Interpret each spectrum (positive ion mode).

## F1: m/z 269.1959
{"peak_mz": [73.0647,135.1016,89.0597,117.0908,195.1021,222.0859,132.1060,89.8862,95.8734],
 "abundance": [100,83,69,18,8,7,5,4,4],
 "label": ["C4H9O+","C6H15O3+","C4H9O2+","C6H13O2+","","","","",""]}
Identity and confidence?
Ion formula C12H29O6+; adduct and structure open. Class: Organooxygen compounds. Estimated probability 1.00. Retention 2.3 min.

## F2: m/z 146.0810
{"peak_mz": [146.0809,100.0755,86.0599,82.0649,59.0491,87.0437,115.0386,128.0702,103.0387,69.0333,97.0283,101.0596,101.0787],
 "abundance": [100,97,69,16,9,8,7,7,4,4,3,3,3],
 "label": ["precursor","C5H10NO+ (CH2O2 lost)","C4H8NO+ (C2H4O2 lost)","C5H8N+ (CH2O2 + H2O lost)","","C4H7O2+ (C2H5NO lost)","","C6H10NO2+ (H2O lost)","","C4H5O+ (C2H7NO2 lost)","","C5H9O2+ (CH3NO lost)",""]}
Which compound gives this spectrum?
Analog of 3-hydroxybutyroyl 5-aminovaleric acid (CC(O)CC(=O)NCCCCC(=O)O); mass difference -58.0419, -C3H6O. So [M+H]+ of C6H11NO3. The scaffold is a hypothesis. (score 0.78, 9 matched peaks). Retention 2.3 min.

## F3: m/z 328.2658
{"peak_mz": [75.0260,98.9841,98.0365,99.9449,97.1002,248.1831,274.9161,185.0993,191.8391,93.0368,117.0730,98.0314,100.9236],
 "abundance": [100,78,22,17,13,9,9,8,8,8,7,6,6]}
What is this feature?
Not annotated. Retention 2.1 min.

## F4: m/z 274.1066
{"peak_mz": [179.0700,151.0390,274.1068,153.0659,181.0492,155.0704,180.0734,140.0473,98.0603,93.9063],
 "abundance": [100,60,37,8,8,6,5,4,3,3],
 "label": ["C10H11O3+ (C5H5NO lost)","C8H7O3+","precursor","","C9H9O4+ (C6H7N lost)","C8H11O3+","","","",""]}
What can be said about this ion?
Formula C15H15NO4 ([M+H]+), rings plus double bonds: 9. No structure assigned. Retention 2.3 min.

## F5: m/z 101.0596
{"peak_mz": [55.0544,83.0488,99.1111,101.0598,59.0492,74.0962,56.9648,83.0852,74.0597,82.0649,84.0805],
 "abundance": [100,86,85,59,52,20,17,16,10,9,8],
 "label": ["C4H7+ (CH2O2 lost)","C5H7O+ (H2O lost)","","precursor","C3H7O+ (C2H2O lost)","","","","","",""]}
Annotation?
Ion C5H9O2+, likely [M+H]+ of C5H8O2; structure open. Estimated probability 0.95. Retention 2.3 min.
Ranked candidates for C5H8O2 [M+H]+: Acetylacetone, CC(=O)CC(C)=O 35%; 4-Oxopentanal, CC(=O)CCC=O 10%; Glutaraldehyde, O=CCCCC=O 9%; other 46%

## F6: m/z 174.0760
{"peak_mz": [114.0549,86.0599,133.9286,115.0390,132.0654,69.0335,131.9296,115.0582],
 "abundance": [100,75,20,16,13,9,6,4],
 "label": ["C5H8NO2+ (C2H4O2 lost)","C4H8NO+ (C3H4O3 lost)","","C5H7O3+ (C2H5NO lost)","C5H10NO3+ (C2H2O lost)","C4H5O+","",""]}
Best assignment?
Ion C7H12NO4+, likely [M+H]+ of C7H11NO4; structure open. Estimated probability 0.93. Retention 2.4 min.

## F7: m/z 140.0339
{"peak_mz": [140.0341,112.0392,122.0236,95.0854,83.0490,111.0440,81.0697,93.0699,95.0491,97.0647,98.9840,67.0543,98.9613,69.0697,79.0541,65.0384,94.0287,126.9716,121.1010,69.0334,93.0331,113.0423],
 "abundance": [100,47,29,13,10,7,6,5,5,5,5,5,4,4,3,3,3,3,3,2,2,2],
 "label": ["precursor","C5H6NO2+ (CO lost)","C6H4NO2+ (H2O lost)","","","","","","","","","","","","","C5H5+ (CHNO3 lost)","C5H4NO+ (CH2O2 lost)","","","C4H5O+ (C2HNO2 lost)","",""]}
Best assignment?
Ion C6H6NO3+, likely [M+H]+ of C6H5NO3; structure open. Estimated probability 0.98. Retention 2.3 min.
Ranked candidates for C6H5NO3 [M+H]+: 5-Hydroxypicolinic acid, O=C(O)c1ccc(O)cn1 16%; 2-oxo-3H-pyridine-6-carboxylic acid, O=C1CC=CC(C(=O)O)=N1 3%; other 81%

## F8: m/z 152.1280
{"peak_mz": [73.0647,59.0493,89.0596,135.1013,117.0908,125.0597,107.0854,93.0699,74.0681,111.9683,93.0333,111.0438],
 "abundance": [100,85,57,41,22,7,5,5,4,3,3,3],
 "label": ["C4H9O+ (C2H9NO2 lost)","C3H7O+ (C3H11NO2 lost)","C4H9O2+ (C2H9NO lost)","C6H15O3+ (NH3 lost)","C6H13O2+ (H2O + NH3 lost)","","","","","","",""]}
Annotation?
Ion C6H18NO3+, likely [M+NH4]+ of C6H14O3; structure open. Estimated probability 0.93. Retention 1.9 min.

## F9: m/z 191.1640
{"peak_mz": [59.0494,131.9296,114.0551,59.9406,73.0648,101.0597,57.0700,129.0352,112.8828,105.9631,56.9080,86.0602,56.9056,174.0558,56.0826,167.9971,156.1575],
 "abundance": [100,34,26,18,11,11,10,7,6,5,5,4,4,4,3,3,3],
 "label": ["C3H7O+","","","","C4H9O+","C5H9O2+ (C5H14O lost)","C4H9+","","","","","","","","","",""]}
What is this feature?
Ion C10H23O3+, likely [M+H]+ of C10H22O3; structure open. Class: Organooxygen compounds. Estimated probability 0.92. Retention 2.2 min.
Ranked candidates for C10H22O3 [M+H]+: 1-(1-butoxypropoxy)propan-1-ol, CCCCOC(CC)OC(O)CC 5%; 3-(3-butoxypropoxy)propan-1-ol, CCCCOCCCOCCCO (in silico) 4%; 1-(1-butoxypropan-2-yloxy)propan-2-ol, CCCCOCC(C)OCC(C)O 3%; other 88%

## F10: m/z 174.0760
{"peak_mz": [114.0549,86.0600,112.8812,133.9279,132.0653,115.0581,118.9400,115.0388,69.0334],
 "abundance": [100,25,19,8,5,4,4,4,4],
 "label": ["C5H8NO2+ (C2H4O2 lost)","C4H8NO+ (C3H4O3 lost)","","","C5H10NO3+ (C2H2O lost)","","","C5H7O3+ (C2H5NO lost)",""]}
Which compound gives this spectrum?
Ion C7H12NO4+, likely [M+H]+ of C7H11NO4; structure open. Estimated probability 0.91. Retention 2.1 min.

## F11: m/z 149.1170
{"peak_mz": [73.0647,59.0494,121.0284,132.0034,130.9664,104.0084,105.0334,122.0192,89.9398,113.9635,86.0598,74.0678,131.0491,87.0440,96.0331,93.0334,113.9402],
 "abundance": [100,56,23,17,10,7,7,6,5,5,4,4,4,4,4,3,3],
 "label": ["C4H9O+ (C3H8O2 lost)","C3H7O+ (C4H10O2 lost)","","","","","","","","","","","","C4H7O2+ (C3H10O lost)","","",""]}
Identity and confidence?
Ion C7H17O3+, likely [M+H]+ of C7H16O3; structure open. Class: Organooxygen compounds. Estimated probability 0.97. Retention 1.9 min.

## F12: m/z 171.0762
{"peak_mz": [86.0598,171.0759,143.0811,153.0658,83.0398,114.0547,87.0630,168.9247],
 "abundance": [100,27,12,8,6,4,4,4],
 "label": ["C4H8NO+ (C3H3NO2 lost)","precursor","C6H11N2O2+ (CO lost)","C7H9N2O2+ (H2O lost)","","","",""]}
Identity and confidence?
Ion formula C7H11N2O3+; adduct and structure open. Estimated probability 1.00. Retention 2.3 min.

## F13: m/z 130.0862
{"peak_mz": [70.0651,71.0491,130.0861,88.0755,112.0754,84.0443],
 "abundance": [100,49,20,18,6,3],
 "label": ["C4H8N+ (C2H4O2 lost)","C4H7O+ (C2H5NO lost)","precursor","C4H10NO+ (C2H2O lost)","C6H10NO+ (H2O lost)",""]}
What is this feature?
Ion formula C6H12NO2+; adduct and structure open. Estimated probability 1.00. Retention 1.9 min.

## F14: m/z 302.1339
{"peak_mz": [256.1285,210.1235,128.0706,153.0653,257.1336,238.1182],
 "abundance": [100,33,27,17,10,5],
 "label": ["C11H18N3O4+ (CH2O2 lost)","C10H16N3O2+ (C2H4O4 lost)","C6H10NO2+","C7H9N2O2+","","C11H16N3O3+ (CH2O2 + H2O lost)"]}
What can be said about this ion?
Ion C12H20N3O6+, likely [M+H]+ of C12H19N3O6; structure open. Class: Carboxylic acids and derivatives. Estimated probability 0.74. Retention 2.4 min.

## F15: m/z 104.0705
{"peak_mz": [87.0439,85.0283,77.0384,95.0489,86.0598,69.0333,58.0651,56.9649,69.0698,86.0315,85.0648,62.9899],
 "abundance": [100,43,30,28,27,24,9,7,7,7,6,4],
 "label": ["C4H7O2+ (NH3 lost)","","","","C4H8NO+ (H2O lost)","C4H5O+ (H2O + NH3 lost)","C3H8N+ (CH2O2 lost)","","","","",""]}
Identity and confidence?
Ion formula C4H10NO2+; adduct and structure open. This ion alone may not settle the call. Estimated probability 0.92. Retention 2.0 min.

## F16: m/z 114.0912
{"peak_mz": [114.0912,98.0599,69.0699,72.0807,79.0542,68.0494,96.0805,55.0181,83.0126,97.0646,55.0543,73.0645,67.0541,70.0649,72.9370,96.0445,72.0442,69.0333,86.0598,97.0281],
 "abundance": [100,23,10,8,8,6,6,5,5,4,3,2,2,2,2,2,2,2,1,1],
 "label": ["precursor","C5H8NO+ (CH4 lost)","C5H9+ (CH3NO lost)","C4H10N+ (C2H2O lost)","C6H7+ (H2O + NH3 lost)","C4H6N+ (C2H6O lost)","C6H10N+ (H2O lost)","C3H3O+ (C3H9N lost)","","C6H9O+ (NH3 lost)","C4H7+ (C2H5NO lost)","C4H9O+ (C2H3N lost)","C5H7+ (CH5NO lost)","C4H8N+ (C2H4O lost)","","","C3H6NO+ (C3H6 lost)","C4H5O+ (C2H7N lost)","C4H8NO+ (C2H4 lost)",""]}
What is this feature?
Ion formula C6H12NO+; adduct and structure open. Estimated probability 1.00. Retention 2.3 min.

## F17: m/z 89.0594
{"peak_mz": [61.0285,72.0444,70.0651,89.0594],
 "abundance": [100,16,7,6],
 "label": ["C2H5O2+ (C2H4 lost)","","","precursor"]}
Identity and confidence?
Ion formula C4H9O2+; adduct and structure open. Possibly formed in the source. Estimated probability 0.98. Retention 2.1 min.

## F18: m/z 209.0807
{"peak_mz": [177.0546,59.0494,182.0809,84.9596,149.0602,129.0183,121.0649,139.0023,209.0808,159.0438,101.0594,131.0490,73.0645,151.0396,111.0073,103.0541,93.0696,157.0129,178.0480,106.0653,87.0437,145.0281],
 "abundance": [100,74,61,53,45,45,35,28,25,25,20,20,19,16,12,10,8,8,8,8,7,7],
 "label": ["C10H9O3+ (CH4O lost)","C3H7O+","","","C9H9O2+ (C2H4O2 lost)","C5H5O4+ (C6H8 lost)","C8H9O+ (C3H4O3 lost)","","precursor","C10H7O2+ (CH6O2 lost)","C5H9O2+","C9H7O+ (C2H6O3 lost)","C4H9O+","C8H7O3+ (C3H6O lost)","C5H3O3+ (C6H10O lost)","C8H7+","C7H9+","","","","C4H7O2+","C9H5O2+ (C2H8O2 lost)"]}
What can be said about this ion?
Ion formula C11H13O4+; adduct and structure open. Estimated probability 1.00. Retention 1.9 min.

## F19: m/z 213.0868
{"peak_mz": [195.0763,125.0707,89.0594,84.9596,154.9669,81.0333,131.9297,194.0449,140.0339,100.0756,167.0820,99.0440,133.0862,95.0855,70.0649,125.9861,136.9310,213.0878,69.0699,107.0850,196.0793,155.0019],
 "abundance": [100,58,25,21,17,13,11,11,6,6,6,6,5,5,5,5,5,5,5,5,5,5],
 "label": ["C9H11N2O3+ (H2O lost)","C6H9N2O+ (C3H4O3 lost)","C4H9O2+","","","C5H5O+","","","C6H6NO3+ (C3H7NO lost)","C5H10NO+","C8H11N2O2+ (CH2O2 lost)","C5H7O2+","","C7H11+","C4H8N+","","","precursor","C5H9+","C8H11+","",""]}
Which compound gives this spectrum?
Ion C9H13N2O4+, likely [M+H]+ of C9H12N2O4; structure open. Estimated probability 0.84. Retention 2.0 min.
Ranked candidates for C9H12N2O4 [M+H]+: O=C(O)CC1NC(=O)C2CCCN2C1=O 10%; other 90%

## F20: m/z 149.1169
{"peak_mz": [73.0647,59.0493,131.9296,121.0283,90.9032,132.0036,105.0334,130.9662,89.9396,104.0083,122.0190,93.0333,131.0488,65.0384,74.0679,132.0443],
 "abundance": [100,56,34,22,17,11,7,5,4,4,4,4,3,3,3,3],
 "label": ["C4H9O+ (C3H8O2 lost)","C3H7O+ (C4H10O2 lost)","","","","","","","","","","","","","",""]}
Best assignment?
Ion C7H17O3+, likely [M+H]+ of C7H16O3; structure open. Estimated probability 0.94. Retention 2.3 min.

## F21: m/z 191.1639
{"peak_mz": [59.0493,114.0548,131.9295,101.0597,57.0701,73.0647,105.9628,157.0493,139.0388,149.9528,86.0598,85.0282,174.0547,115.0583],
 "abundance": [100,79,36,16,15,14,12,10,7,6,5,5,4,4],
 "label": ["C3H7O+","","","C5H9O2+ (C5H14O lost)","C4H9+","C4H9O+","","","","","","","",""]}
Which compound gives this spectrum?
Ion C10H23O3+, likely [M+H]+ of C10H22O3; structure open. Class: Organooxygen compounds. Estimated probability 0.91. Retention 2.0 min.
Ranked candidates for C10H22O3 [M+H]+: 1-(1-butoxypropoxy)propan-1-ol, CCCCOC(CC)OC(O)CC 5%; 3-(3-butoxypropoxy)propan-1-ol, CCCCOCCCOCCCO (in silico) 4%; 1-(1-butoxypropan-2-yloxy)propan-2-ol, CCCCOCC(C)OCC(C)O 3%; other 88%

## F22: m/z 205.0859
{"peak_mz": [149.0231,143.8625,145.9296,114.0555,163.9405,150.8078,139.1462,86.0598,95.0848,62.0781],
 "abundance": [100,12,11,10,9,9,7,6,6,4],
 "label": ["C8H5O3+ (C4H8 lost)","","","","","","","","",""]}
Best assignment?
Ion formula C12H13O3+; adduct and structure open. Estimated probability 0.95. Retention 2.1 min.

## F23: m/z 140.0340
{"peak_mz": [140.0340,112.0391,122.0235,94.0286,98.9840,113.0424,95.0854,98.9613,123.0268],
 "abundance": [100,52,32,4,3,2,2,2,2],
 "label": ["precursor","C5H6NO2+ (CO lost)","C6H4NO2+ (H2O lost)","C5H4NO+ (CH2O2 lost)","","","","",""]}
What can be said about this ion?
Ion C6H6NO3+, likely [M+H]+ of C6H5NO3; structure open. Estimated probability 1.00. Retention 1.9 min.
Ranked candidates for C6H5NO3 [M+H]+: 5-Hydroxypicolinic acid, O=C(O)c1ccc(O)cn1 16%; 2-oxo-3H-pyridine-6-carboxylic acid, O=C1CC=CC(C(=O)O)=N1 3%; other 81%

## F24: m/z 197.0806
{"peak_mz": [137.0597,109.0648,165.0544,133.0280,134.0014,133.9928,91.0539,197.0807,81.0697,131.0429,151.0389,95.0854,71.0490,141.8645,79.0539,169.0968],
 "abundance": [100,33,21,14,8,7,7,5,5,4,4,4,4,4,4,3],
 "label": ["C8H9O2+ (C2H4O2 lost)","C7H9O+ (C3H4O3 lost)","C9H9O3+ (CH4O lost)","C8H5O2+ (C2H8O2 lost)","","","C7H7+","precursor","C6H9+","","","","","","",""]}
What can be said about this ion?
Ion formula C10H13O4+; adduct and structure open. Estimated probability 1.00. Retention 2.4 min.

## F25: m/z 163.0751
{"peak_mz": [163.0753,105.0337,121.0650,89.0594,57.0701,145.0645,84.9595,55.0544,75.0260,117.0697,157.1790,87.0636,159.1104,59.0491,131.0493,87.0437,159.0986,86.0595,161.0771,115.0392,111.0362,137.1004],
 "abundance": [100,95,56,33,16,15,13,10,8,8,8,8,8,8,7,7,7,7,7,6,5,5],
 "label": ["precursor","C7H5O+ (C3H6O lost)","C8H9O+ (C2H2O lost)","","","C10H9O+ (H2O lost)","","C4H7+","","C9H9+ (CH2O2 lost)","","","","C3H7O+","C9H7O+ (CH4O lost)","C4H7O2+ (C6H4 lost)","","","","","",""]}
Best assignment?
Ion formula C10H11O2+; adduct and structure open. Estimated probability 0.92. Retention 2.1 min.

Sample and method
Organisms in the study include: Aspergillaceae sp., Meruliaceae sp.
Mass spectrometer: Q Exactive Plus
Extract: 50/50 methanol/water
Material: unwetted wood shavings
Title: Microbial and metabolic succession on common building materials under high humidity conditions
